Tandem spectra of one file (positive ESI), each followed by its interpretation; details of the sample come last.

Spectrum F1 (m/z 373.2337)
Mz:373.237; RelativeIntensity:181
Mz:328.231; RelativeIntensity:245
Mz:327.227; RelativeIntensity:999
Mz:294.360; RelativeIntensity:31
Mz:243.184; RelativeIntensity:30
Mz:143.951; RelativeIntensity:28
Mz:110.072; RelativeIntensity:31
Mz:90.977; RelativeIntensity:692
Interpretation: No confident match or formula. Observed at 441 s.

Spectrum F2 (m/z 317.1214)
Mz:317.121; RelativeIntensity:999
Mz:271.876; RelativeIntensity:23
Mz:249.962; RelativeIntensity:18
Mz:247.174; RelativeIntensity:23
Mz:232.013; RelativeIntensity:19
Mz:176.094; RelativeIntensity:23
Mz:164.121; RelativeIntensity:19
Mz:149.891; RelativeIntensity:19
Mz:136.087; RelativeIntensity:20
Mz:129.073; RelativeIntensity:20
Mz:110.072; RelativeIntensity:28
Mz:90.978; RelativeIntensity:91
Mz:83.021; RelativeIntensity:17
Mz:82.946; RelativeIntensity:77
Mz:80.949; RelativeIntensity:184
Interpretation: Unknown. Observed at 440 s.

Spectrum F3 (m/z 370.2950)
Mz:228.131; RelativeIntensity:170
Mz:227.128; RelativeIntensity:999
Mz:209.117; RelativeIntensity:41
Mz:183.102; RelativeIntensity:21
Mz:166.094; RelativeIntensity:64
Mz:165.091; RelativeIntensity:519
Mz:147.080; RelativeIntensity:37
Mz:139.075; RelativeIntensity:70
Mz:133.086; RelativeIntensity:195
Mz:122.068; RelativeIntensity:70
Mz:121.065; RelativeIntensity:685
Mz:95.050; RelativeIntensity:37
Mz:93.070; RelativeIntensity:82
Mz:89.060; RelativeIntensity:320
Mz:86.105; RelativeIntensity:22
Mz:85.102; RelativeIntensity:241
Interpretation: Ion C21H40NO4+, likely [M+NH4]+ of C21H36O4; structure open. Confidence 0.99. Observed at 329 s.
Structure candidates for C21H36O4 [M+NH4]+, most likely first: CCCCCCC(C)(C)c1ccc(OCCOCCOCCO)cc1 (29%) | not listed (71%)
Peak assignments: 85.102 = C6H13+ | 93.070 = C7H9+ | 121.065 = C8H9O+ | 139.075 = C8H11O2+ | 165.091 = C10H13O2+ | 227.128 = C12H19O4+

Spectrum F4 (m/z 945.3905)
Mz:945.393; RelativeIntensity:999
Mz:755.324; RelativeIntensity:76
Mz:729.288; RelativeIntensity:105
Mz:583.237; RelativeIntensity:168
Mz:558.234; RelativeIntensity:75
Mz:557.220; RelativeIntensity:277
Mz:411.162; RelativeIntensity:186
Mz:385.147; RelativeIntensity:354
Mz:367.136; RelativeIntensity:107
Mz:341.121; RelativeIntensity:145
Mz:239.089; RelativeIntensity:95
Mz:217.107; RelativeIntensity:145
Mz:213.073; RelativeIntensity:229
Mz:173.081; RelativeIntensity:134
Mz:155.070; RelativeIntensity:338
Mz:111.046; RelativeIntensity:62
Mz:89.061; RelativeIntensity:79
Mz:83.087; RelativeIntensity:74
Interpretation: No annotation. Observed at 283 s.

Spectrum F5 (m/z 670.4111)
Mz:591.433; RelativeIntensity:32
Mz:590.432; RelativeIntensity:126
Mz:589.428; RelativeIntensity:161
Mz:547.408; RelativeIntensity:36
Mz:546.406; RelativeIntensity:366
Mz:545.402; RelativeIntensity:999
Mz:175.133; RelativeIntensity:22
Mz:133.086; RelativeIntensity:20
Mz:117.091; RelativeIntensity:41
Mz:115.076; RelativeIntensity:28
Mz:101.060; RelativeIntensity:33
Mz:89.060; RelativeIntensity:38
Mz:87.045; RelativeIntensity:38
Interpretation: No confident match or formula. Observed at 364 s.

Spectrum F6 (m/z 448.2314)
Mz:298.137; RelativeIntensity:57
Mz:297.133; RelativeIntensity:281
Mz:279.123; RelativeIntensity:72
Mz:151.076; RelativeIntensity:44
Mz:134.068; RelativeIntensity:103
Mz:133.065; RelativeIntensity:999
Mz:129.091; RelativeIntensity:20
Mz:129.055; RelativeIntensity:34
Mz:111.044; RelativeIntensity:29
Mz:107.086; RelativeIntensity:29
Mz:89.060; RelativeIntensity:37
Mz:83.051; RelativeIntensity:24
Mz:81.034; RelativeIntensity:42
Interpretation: Ion C24H34NO7+, likely [M+NH4]+ of C24H30O7; structure open. Class: Benzene and substituted derivatives. Confidence 0.90. Observed at 279 s.
Peak assignments: 81.034 = C5H5O+ | 133.065 = C9H9O+ | 151.076 = C9H11O2+ | 279.123 = C15H19O5+ | 297.133 = C15H21O6+

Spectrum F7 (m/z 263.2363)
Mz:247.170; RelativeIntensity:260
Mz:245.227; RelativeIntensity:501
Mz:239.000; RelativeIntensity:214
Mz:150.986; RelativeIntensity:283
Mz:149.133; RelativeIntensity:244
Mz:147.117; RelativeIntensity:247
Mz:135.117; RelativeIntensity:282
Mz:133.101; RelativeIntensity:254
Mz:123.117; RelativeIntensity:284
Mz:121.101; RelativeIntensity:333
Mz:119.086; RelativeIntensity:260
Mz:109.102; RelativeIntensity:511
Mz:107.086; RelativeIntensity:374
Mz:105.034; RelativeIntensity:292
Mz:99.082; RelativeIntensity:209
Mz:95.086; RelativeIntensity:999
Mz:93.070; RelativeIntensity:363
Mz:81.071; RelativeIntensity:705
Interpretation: Unknown. Observed at 303 s.

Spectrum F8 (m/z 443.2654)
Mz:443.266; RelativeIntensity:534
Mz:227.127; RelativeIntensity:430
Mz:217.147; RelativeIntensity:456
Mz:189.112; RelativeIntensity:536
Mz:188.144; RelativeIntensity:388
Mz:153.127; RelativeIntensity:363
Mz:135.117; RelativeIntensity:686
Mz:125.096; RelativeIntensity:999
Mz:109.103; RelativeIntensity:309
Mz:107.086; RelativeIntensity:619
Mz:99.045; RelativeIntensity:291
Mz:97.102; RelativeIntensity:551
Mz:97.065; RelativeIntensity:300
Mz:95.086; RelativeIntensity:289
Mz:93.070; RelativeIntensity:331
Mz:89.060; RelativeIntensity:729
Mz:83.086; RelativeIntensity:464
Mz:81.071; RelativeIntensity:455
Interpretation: The ion is C23H39O8+. Confidence 0.99. Observed at 272 s.
Peak assignments: 81.071 = C6H9+ | 83.086 = C6H11+ | 89.060 = C4H9O2+ | 93.070 = C7H9+ | 95.086 = C7H11+ | 97.065 = C6H9O+ | 97.102 = C7H13+ | 99.045 = C5H7O2+ | 107.086 = C8H11+ | 125.096 = C8H13O+ | 135.117 = C10H15+ | 153.127 = C10H17O+ | 189.112 = C9H17O4+ | 443.266 = precursor

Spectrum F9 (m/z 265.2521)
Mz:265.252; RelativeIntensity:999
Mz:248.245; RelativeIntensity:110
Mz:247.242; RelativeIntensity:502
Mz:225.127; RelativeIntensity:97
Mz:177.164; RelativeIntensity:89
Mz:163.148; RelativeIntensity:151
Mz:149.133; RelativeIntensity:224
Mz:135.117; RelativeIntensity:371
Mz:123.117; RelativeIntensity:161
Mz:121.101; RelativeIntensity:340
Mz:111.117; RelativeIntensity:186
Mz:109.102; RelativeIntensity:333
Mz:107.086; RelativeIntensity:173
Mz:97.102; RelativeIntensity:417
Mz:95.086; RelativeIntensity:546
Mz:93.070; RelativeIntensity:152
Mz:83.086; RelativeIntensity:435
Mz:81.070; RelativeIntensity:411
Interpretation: The ion is C18H33O+. Class: Fatty Acyls. Confidence 1.00. Observed at 329 s.
Peak assignments: 81.070 = C6H9+ | 83.086 = C6H11+ | 93.070 = C7H9+ | 95.086 = C7H11+ | 97.102 = C7H13+ | 107.086 = C8H11+ | 109.102 = C8H13+ | 111.117 = C8H15+ | 121.101 = C9H13+ | 123.117 = C9H15+ | 135.117 = C10H15+ | 149.133 = C11H17+ | 163.148 = C12H19+ | 177.164 = C13H21+ | 247.242 = C18H31+ | 265.252 = precursor

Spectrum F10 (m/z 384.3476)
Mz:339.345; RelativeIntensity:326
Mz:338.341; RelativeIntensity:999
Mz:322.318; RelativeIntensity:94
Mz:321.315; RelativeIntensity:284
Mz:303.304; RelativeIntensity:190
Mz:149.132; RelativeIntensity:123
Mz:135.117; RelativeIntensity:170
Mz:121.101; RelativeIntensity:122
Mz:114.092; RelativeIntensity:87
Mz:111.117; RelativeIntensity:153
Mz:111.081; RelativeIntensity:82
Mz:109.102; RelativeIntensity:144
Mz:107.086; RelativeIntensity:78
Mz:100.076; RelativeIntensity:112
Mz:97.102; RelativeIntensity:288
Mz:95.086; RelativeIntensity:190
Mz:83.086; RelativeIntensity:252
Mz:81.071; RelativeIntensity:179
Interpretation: Ion C23H46NO3+, likely [M+H]+ of C23H45NO3; structure open. Confidence 0.96. Observed at 352 s.
Structure candidates for C23H45NO3 [M+H]+, most likely first: 23-amino-23-oxotricosanoic acid, NC(=O)CCCCCCCCCCCCCCCCCCCCCC(=O)O (9%) | 2-amino-8-oxotricosanoic acid, CCCCCCCCCCCCCCCC(=O)CCCCCC(N)C(=O)O (5%) | not listed (86%)
Peak assignments: 81.071 = C6H9+ | 83.086 = C6H11+ | 95.086 = C7H11+ | 97.102 = C7H13+ | 100.076 = C5H10NO+ | 107.086 = C8H11+ | 109.102 = C8H13+ | 111.081 = C7H11O+ | 111.117 = C8H15+ | 114.092 = C6H12NO+ | 121.101 = C9H13+ | 135.117 = C10H15+ | 149.132 = C11H17+ | 303.304 = C22H39+ | 321.315 = C22H41O+ | 338.341 = C22H44NO+

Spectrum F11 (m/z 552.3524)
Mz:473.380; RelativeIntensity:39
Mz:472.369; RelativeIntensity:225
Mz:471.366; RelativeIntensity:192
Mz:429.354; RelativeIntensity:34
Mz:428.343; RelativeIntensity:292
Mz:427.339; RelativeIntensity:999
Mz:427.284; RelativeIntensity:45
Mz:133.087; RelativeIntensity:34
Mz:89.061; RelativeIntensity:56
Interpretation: Unknown. Observed at 375 s.

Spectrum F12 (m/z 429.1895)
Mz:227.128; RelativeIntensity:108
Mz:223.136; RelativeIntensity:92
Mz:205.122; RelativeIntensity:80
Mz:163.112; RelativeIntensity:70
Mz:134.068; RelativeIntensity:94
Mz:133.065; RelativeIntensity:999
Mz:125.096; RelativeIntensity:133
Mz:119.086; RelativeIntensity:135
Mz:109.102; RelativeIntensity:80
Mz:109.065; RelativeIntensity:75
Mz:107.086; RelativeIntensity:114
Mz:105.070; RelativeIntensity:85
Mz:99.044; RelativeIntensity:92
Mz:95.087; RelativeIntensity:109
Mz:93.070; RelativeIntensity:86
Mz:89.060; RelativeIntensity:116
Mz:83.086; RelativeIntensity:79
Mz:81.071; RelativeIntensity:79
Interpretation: The ion is C24H29O7+. Confidence 0.93. Observed at 269 s.
Peak assignments: 81.071 = C6H9+ | 83.086 = C6H11+ | 93.070 = C7H9+ | 99.044 = C5H7O2+ | 105.070 = C8H9+ | 107.086 = C8H11+ | 109.065 = C7H9O+ | 109.102 = C8H13+ | 119.086 = C9H11+ | 125.096 = C8H13O+ | 133.065 = C9H9O+ | 163.112 = C11H15O+ | 205.122 = C13H17O2+ | 227.128 = C12H19O4+

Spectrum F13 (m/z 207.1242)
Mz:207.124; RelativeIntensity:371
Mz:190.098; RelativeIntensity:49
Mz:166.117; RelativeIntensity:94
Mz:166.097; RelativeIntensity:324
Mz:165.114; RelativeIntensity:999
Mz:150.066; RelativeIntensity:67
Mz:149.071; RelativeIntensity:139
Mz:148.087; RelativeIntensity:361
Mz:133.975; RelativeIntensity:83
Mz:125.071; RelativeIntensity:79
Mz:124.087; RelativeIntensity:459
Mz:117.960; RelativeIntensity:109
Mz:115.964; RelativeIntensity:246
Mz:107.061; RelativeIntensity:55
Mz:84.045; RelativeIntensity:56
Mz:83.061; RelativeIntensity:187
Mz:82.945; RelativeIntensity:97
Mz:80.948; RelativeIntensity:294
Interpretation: The ion is C10H15N4O+. Confidence 1.00. Observed at 466 s.
Peak assignments: 83.061 = C4H7N2+ | 84.045 = C4H6NO+ | 107.061 = C6H7N2+ | 124.087 = C6H10N3+ | 125.071 = C6H9N2O+ | 148.087 = C8H10N3+ | 149.071 = C8H9N2O+ | 150.066 = C7H8N3O+ | 165.114 = C8H13N4+ | 166.097 = C8H12N3O+ | 190.098 = C10H12N3O+ | 207.124 = precursor

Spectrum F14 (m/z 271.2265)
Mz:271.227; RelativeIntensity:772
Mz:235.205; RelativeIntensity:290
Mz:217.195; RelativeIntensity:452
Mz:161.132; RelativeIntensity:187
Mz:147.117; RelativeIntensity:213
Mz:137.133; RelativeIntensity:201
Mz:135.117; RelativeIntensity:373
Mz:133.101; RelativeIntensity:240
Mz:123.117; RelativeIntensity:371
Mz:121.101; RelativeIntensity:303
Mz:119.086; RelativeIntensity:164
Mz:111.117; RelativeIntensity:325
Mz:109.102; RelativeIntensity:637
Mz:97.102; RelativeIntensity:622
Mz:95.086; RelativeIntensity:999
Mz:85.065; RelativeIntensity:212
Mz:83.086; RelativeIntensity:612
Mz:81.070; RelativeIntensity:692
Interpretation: Ion C16H31O3+, likely [M+H]+ of C16H30O3; structure open. Confidence 0.93. Observed at 315 s.
Peak assignments: 81.070 = C6H9+ | 83.086 = C6H11+ | 85.065 = C5H9O+ | 95.086 = C7H11+ | 97.102 = C7H13+ | 109.102 = C8H13+ | 111.117 = C8H15+ | 119.086 = C9H11+ | 121.101 = C9H13+ | 123.117 = C9H15+ | 135.117 = C10H15+ | 137.133 = C10H17+ | 147.117 = C11H15+ | 217.195 = C16H25+ | 235.205 = C16H27O+ | 271.227 = precursor

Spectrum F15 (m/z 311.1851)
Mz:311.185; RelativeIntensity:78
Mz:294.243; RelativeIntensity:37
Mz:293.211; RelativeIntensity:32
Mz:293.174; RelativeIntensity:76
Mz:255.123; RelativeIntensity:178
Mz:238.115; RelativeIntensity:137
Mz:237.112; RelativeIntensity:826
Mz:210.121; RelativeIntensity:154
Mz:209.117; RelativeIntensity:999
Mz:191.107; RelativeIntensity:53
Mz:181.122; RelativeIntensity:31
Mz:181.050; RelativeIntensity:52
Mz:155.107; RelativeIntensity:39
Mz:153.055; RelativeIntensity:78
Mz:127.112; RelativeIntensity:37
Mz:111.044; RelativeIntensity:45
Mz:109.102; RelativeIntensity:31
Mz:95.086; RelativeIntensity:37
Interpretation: Tentative composition C17H27O5+. Confidence 0.89. Observed at 277 s.
Peak assignments: 111.044 = C6H7O2+ | 153.055 = C8H9O3+ | 181.050 = C9H9O4+ | 191.107 = C12H15O2+ | 209.117 = C12H17O3+ | 237.112 = C13H17O4+ | 255.123 = C13H19O5+ | 293.174 = C17H25O4+ | 311.185 = precursor

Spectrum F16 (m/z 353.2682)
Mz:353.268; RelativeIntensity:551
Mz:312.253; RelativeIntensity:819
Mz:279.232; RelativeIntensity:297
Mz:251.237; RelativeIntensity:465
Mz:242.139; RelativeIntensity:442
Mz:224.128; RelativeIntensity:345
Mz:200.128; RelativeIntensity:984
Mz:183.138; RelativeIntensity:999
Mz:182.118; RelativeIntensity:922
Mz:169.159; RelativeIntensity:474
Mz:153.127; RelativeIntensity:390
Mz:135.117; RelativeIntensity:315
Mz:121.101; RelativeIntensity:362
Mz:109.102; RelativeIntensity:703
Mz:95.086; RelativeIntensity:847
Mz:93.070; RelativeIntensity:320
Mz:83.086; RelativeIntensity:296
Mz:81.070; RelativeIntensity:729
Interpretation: The ion is C21H37O4+. Confidence 1.00. Observed at 317 s.
Peak assignments: 81.070 = C6H9+ | 83.086 = C6H11+ | 93.070 = C7H9+ | 95.086 = C7H11+ | 109.102 = C8H13+ | 121.101 = C9H13+ | 135.117 = C10H15+ | 153.127 = C10H17O+ | 169.159 = C11H21O+ | 183.138 = C11H19O2+ | 251.237 = C17H31O+ | 279.232 = C18H31O2+ | 353.268 = precursor

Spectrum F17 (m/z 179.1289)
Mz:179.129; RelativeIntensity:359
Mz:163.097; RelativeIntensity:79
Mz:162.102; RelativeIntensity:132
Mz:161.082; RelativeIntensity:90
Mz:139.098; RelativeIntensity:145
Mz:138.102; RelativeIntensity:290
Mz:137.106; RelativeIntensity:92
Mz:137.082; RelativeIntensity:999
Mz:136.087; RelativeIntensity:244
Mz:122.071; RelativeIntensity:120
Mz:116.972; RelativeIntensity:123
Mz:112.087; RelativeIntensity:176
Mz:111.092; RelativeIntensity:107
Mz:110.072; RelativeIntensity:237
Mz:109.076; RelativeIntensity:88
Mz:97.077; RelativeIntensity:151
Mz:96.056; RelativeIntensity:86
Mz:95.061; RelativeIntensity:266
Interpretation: The ion is C9H15N4+. Confidence 0.99. Observed at 457 s.
Peak assignments: 95.061 = C5H7N2+ | 96.056 = C4H6N3+ | 97.077 = C5H9N2+ | 109.076 = C6H9N2+ | 110.072 = C5H8N3+ | 111.092 = C6H11N2+ | 112.087 = C5H10N3+ | 122.071 = C6H8N3+ | 136.087 = C7H10N3+ | 137.082 = C6H9N4+ | 138.102 = C7H12N3+ | 139.098 = C6H11N4+ | 162.102 = C9H12N3+ | 179.129 = precursor

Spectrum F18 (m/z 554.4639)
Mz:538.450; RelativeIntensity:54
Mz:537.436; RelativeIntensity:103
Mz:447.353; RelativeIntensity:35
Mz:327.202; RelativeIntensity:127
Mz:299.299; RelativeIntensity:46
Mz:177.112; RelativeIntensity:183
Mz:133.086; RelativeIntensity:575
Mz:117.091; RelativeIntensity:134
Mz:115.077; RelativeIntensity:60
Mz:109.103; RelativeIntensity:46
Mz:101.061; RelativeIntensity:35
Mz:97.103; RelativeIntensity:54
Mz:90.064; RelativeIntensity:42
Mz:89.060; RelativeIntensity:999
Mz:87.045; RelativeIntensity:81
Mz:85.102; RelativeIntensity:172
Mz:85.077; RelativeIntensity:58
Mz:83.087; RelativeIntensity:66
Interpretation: Ion C29H64NO8+, likely [M+NH4]+ of C29H60O8; structure open. Confidence 0.97. Observed at 354 s.
Structure candidates for C29H60O8 [M+NH4]+, most likely first: CCCCCCCCCCCCCCCOCCOCCOCCOCCOCCOCCOCCO (48%) | not listed (52%)
Peak assignments: 85.102 = C6H13+ | 87.045 = C4H7O2+ | 117.091 = C6H13O2+ | 327.202 = C14H31O8+ | 537.436 = C29H61O8+

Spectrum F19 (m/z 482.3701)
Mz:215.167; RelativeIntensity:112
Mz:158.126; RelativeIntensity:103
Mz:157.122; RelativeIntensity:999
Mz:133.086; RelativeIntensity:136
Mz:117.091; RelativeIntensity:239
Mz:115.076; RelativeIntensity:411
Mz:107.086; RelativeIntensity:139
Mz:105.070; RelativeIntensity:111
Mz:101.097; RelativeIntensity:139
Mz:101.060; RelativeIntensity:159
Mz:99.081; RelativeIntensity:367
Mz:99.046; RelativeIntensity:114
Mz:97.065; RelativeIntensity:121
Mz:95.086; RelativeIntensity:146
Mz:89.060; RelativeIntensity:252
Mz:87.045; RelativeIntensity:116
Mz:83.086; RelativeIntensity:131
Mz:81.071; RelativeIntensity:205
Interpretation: Ion C24H52NO8+, likely [M+NH4]+ of C24H48O8; structure open. Confidence 0.91. Observed at 292 s.
Peak assignments: 81.071 = C6H9+ | 83.086 = C6H11+ | 87.045 = C4H7O2+ | 89.060 = C4H9O2+ | 95.086 = C7H11+ | 97.065 = C6H9O+ | 99.081 = C6H11O+ | 101.060 = C5H9O2+ | 101.097 = C6H13O+ | 105.070 = C8H9+ | 107.086 = C8H11+ | 115.076 = C6H11O2+ | 117.091 = C6H13O2+ | 157.122 = C9H17O2+ | 215.167 = C15H21N+•

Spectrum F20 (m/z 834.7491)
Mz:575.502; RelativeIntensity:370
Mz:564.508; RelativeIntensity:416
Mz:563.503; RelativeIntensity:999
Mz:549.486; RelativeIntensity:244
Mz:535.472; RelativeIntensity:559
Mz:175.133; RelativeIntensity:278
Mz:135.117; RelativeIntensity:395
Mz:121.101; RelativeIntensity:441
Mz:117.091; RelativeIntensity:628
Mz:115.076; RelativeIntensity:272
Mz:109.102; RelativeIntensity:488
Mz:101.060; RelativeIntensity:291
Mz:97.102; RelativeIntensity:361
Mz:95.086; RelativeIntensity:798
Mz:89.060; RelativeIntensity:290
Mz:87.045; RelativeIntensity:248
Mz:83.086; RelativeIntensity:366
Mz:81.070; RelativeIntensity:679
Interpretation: Tentative composition C52H100NO6+. Observed at 392 s.
Peak assignments: 81.070 = C6H9+ | 83.086 = C6H11+ | 87.045 = C4H7O2+ | 95.086 = C7H11+ | 97.102 = C7H13+ | 101.060 = C5H9O2+ | 109.102 = C8H13+ | 115.076 = C6H11O2+ | 117.091 = C6H13O2+ | 121.101 = C9H13+ | 135.117 = C10H15+ | 175.133 = C9H19O3+ | 535.472 = C34H63O4+ | 563.503 = C36H67O4+

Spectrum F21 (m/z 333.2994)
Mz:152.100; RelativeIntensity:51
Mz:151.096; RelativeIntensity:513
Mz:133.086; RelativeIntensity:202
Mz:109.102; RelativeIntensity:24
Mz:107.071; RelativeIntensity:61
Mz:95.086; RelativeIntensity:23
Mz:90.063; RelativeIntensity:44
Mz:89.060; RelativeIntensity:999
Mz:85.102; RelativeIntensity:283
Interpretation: The ion is C19H41O4+. Confidence 1.00. Observed at 337 s.
Peak assignments: 85.102 = C6H13+ | 107.071 = C4H11O3+ | 151.096 = C6H15O4+

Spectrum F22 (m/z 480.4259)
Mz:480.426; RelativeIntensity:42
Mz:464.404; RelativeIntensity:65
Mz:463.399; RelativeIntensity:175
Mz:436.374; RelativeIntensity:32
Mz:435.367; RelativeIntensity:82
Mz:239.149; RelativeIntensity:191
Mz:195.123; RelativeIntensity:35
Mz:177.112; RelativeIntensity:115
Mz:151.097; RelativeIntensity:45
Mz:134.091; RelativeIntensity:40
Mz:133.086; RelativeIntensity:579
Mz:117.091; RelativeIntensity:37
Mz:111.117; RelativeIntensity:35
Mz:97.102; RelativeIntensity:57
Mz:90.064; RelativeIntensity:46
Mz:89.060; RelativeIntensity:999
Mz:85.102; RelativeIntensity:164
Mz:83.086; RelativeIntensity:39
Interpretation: Ion C26H58NO6+, likely [M+NH4]+ of C26H54O6; structure open. Confidence 0.96. Observed at 361 s.
Structure candidates for C26H54O6 [M+NH4]+, most likely first: 2-[2-[2-[2-(2-hexadecoxyethoxy)ethoxy]ethoxy]ethoxy]ethanol, CCCCCCCCCCCCCCCCOCCOCCOCCOCCOCCO (48%) | not listed (52%)
Peak assignments: 85.102 = C6H13+ | 97.102 = C7H13+ | 151.097 = C6H15O4+ | 239.149 = C10H23O6+ | 435.367 = C24H51O6+ | 463.399 = C26H55O6+ | 480.426 = precursor

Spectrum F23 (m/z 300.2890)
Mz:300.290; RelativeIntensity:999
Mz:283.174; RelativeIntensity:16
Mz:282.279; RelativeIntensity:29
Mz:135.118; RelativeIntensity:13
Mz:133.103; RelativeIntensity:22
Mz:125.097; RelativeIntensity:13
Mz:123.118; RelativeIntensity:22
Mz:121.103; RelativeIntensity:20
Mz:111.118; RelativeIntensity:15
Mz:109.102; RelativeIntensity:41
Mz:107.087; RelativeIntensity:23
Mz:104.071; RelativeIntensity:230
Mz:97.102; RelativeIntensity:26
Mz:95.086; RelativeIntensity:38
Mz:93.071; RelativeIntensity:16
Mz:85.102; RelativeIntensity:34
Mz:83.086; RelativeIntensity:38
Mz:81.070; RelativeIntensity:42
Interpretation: The ion is C18H38NO2+. Confidence 1.00. Observed at 303 s.
Peak assignments: 81.070 = C6H9+ | 83.086 = C6H11+ | 85.102 = C6H13+ | 95.086 = C7H11+ | 97.102 = C7H13+ | 104.071 = C4H10NO2+ | 109.102 = C8H13+ | 111.118 = C8H15+ | 300.290 = precursor

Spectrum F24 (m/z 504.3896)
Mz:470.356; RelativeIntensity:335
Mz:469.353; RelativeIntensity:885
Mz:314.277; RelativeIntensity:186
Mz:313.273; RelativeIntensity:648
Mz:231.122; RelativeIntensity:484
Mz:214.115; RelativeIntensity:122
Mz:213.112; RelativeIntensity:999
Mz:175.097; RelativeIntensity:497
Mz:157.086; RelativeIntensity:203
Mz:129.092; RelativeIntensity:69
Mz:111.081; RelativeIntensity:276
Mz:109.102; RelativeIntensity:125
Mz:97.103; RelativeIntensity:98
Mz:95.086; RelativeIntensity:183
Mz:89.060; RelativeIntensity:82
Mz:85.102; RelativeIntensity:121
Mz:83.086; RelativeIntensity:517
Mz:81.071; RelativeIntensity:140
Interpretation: Ion C27H54NO7+, likely [M+NH4]+ of C27H50O7; structure open. Confidence 0.97. Observed at 349 s.
Peak assignments: 83.086 = C6H11+ | 85.102 = C6H13+ | 95.086 = C7H11+ | 109.102 = C8H13+ | 111.081 = C7H11O+ | 129.092 = C7H13O2+ | 157.086 = C8H13O3+ | 175.097 = C8H15O4+ | 213.112 = C11H17O4+ | 231.122 = C11H19O5+ | 313.273 = C19H37O3+ | 469.353 = C27H49O6+

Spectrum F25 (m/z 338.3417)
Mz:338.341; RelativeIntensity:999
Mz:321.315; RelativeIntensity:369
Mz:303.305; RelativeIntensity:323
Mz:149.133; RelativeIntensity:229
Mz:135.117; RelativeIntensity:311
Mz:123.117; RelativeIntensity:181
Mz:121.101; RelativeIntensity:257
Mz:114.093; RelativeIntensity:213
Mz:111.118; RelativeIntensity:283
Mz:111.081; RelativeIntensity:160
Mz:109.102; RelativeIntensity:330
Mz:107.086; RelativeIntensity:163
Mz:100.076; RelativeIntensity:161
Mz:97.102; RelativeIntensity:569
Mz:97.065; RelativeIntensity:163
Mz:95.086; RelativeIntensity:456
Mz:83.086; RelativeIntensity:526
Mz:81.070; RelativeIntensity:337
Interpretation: The ion is C22H44NO+. Confidence 1.00. Observed at 352 s.
Peak assignments: 81.070 = C6H9+ | 83.086 = C6H11+ | 95.086 = C7H11+ | 97.065 = C6H9O+ | 97.102 = C7H13+ | 100.076 = C5H10NO+ | 107.086 = C8H11+ | 109.102 = C8H13+ | 111.081 = C7H11O+ | 121.101 = C9H13+ | 123.117 = C9H15+ | 135.117 = C10H15+ | 149.133 = C11H17+ | 303.305 = C22H39+ | 321.315 = C22H41O+ | 338.341 = precursor

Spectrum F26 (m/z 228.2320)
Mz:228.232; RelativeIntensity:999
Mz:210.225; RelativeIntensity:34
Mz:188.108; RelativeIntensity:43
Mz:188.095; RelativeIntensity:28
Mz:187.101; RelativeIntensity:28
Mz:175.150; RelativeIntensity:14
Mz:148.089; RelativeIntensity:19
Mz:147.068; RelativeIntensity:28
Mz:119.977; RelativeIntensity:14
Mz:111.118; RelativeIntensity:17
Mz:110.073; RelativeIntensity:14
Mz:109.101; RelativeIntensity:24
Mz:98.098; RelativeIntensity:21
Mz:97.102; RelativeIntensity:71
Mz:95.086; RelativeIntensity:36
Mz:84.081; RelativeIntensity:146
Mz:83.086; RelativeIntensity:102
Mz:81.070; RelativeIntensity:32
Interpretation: Ion C14H30NO+, likely [M+H]+ of C14H29NO; structure open. Confidence 0.98. Observed at 344 s.
Structure candidates for C14H29NO [M+H]+, most likely first: N-tetradecylidenehydroxylamine, CCCCCCCCCCCCCC=NO (19%) | not listed (81%)
Peak assignments: 81.070 = C6H9+ | 83.086 = C6H11+ | 84.081 = C5H10N+ | 95.086 = C7H11+ | 97.102 = C7H13+ | 109.101 = C8H13+ | 228.232 = precursor

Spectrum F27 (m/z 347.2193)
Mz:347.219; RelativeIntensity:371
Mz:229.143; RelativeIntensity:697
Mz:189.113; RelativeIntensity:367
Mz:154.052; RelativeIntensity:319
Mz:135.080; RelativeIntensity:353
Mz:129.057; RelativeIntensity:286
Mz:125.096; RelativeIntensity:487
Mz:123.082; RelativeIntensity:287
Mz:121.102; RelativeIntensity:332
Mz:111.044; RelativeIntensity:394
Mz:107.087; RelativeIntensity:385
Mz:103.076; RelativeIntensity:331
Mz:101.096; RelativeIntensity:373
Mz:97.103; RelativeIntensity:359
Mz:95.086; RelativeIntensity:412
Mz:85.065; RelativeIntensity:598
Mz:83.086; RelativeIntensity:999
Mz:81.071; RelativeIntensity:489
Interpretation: The ion is C19H32NaO4+. This ion alone may not settle the call. Confidence 0.92. Observed at 298 s.
Peak assignments: 81.071 = C6H9+ | 83.086 = C6H11+ | 85.065 = C5H9O+ | 95.086 = C7H11+ | 101.096 = C6H13O+ | 103.076 = C5H11O2+ | 111.044 = C6H7O2+ | 121.102 = C9H13+ | 125.096 = C8H13O+ | 135.080 = C9H11O+ | 189.113 = C9H17O4+ | 229.143 = C12H21O4+ | 347.219 = precursor

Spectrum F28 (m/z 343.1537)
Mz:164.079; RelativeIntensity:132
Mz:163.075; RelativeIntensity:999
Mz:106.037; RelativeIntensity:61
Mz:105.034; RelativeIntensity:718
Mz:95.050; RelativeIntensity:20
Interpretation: The ion is C20H23O5+. Class: Benzene and substituted derivatives. Confidence 1.00. Observed at 317 s.
Peak assignments: 105.034 = C7H5O+ | 163.075 = C10H11O2+

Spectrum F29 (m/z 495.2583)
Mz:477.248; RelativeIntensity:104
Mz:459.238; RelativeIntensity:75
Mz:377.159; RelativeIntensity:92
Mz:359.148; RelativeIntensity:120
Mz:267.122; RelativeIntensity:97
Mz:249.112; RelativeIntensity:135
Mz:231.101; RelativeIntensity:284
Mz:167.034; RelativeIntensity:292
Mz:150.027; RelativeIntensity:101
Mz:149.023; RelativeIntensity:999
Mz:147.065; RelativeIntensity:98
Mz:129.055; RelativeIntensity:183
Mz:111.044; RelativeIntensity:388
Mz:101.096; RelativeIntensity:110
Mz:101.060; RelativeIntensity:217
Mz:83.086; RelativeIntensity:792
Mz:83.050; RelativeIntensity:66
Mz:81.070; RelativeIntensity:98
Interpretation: The ion is C26H39O9+. Confidence 0.96. Observed at 300 s.
Peak assignments: 81.070 = C6H9+ | 83.050 = C5H7O+ | 83.086 = C6H11+ | 101.060 = C5H9O2+ | 101.096 = C6H13O+ | 111.044 = C6H7O2+ | 129.055 = C6H9O3+ | 147.065 = C6H11O4+ | 149.023 = C8H5O3+ | 167.034 = C8H7O4+ | 231.101 = C14H15O3+ | 249.112 = C14H17O4+ | 377.159 = C20H25O7+ | 459.238 = C26H35O7+ | 477.248 = C26H37O8+

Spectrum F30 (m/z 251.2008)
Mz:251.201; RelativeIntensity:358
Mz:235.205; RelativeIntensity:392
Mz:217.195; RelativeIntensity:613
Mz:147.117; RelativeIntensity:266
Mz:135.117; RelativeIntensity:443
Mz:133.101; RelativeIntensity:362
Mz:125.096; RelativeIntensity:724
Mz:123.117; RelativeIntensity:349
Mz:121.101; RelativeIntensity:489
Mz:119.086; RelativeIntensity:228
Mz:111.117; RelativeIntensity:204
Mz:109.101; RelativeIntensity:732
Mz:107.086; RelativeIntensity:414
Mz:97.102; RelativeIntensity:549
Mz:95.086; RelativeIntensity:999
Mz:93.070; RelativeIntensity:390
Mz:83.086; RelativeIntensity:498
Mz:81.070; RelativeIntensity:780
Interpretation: The ion is C16H27O2+. Confidence 1.00. Observed at 312 s.
Peak assignments: 81.070 = C6H9+ | 83.086 = C6H11+ | 93.070 = C7H9+ | 95.086 = C7H11+ | 97.102 = C7H13+ | 107.086 = C8H11+ | 109.101 = C8H13+ | 111.117 = C8H15+ | 119.086 = C9H11+ | 121.101 = C9H13+ | 123.117 = C9H15+ | 125.096 = C8H13O+ | 135.117 = C10H15+ | 147.117 = C11H15+ | 251.201 = precursor

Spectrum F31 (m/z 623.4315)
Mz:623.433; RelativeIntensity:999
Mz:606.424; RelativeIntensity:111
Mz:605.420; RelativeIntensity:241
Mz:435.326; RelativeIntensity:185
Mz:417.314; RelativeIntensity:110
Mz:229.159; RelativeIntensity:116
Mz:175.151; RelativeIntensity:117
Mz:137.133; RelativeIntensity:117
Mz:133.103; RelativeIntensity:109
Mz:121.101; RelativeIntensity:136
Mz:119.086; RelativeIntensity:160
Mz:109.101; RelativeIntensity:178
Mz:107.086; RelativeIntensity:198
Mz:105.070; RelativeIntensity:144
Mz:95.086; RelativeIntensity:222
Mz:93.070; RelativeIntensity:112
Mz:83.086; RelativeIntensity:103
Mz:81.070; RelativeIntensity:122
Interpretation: The ion is C39H59O6+. Confidence 0.96. Observed at 332 s.
Peak assignments: 81.070 = C6H9+ | 83.086 = C6H11+ | 93.070 = C7H9+ | 95.086 = C7H11+ | 105.070 = C8H9+ | 107.086 = C8H11+ | 109.101 = C8H13+ | 119.086 = C9H11+ | 121.101 = C9H13+ | 137.133 = C10H17+ | 229.159 = C16H21O+ | 435.326 = C30H43O2+ | 605.420 = C39H57O5+ | 623.433 = precursor

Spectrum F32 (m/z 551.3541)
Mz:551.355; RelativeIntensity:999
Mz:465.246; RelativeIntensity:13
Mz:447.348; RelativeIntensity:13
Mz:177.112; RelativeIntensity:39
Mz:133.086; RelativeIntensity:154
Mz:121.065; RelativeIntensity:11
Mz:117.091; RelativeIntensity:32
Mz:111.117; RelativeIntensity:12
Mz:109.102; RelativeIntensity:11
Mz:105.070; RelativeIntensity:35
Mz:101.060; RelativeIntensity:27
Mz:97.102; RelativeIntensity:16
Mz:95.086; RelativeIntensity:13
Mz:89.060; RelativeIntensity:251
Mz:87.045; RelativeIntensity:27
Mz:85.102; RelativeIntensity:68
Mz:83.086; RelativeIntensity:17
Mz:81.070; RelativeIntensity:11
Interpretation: Ion C29H52NaO8+, likely [M+Na]+ of C29H52O8; structure open. Confidence 0.95. Observed at 331 s.
Structure candidates for C29H52O8 [M+Na]+, most likely first: CCCCCCC(C)(C)c1ccc(OCCOCCOCCOCCOCCOCCOCCO)cc1 (36%) | CCCCCCCCCc1ccc(OCCOCCOCCOCCOCCOCCOCCO)cc1 (5%) | not listed (59%)
Peak assignments: 81.070 = C6H9+ | 83.086 = C6H11+ | 85.102 = C6H13+ | 87.045 = C4H7O2+ | 95.086 = C7H11+ | 97.102 = C7H13+ | 101.060 = C5H9O2+ | 105.070 = C8H9+ | 109.102 = C8H13+ | 111.117 = C8H15+ | 117.091 = C6H13O2+ | 121.065 = C8H9O+ | 447.348 = C28H47O4+ | 465.246 = C23H38NaO8+ | 551.355 = precursor

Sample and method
Source given for the study: environmental samples
Mass spectrometer: Q Exactive
Study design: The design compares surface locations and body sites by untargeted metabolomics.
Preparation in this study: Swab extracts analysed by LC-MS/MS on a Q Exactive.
Material: car surface swab
Area: passenger
Dataset: MS Human habitat Group 3
Accession: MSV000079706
